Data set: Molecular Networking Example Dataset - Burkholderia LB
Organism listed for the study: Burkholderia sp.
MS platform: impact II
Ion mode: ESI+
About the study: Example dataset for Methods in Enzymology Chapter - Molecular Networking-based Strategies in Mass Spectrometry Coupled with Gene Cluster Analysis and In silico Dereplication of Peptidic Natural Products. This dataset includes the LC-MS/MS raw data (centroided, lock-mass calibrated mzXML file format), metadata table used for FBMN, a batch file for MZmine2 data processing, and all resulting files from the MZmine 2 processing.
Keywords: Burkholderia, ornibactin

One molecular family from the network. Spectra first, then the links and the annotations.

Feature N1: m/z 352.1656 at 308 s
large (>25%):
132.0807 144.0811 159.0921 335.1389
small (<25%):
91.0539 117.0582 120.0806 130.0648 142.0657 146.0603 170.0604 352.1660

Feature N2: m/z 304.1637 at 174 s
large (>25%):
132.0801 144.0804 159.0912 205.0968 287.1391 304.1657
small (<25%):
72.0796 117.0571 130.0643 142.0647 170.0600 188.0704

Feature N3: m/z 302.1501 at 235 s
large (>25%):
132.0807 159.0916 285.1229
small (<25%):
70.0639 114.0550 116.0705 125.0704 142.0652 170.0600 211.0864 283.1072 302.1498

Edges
N2 to N1: +48.0020, +C4
N3 to N1: +50.0155, +C4H2

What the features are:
N1: Trp-Phe, C20H21N3O3, [M+H]+, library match (level 2). SMILES NC(Cc1c[nH]c2ccccc12)C(=O)NC(Cc1ccccc1)C(=O)O. Compound class: Organic acids and derivatives / Carboxylic acids and derivatives.
N2: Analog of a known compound (CC(C)(NC(=O)C(N)Cc1c[nH]c2ccccc12)C(=O)O); mass difference +14.0157, +CH2. 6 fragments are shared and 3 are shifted. Formula C16H21N3O3, [M+H]+. Reads as one more CH2 (methylated form or homolog). The formula is firmer than the structure.
N3: [M+H]+ of C16H19N3O3: trp-pro, NC(Cc1c[nH]c2ccccc12)C(=O)N1CCCC1C(=O)O, or an isomer much like it. Class: Carboxylic acids and derivatives. Estimated probability 0.92.
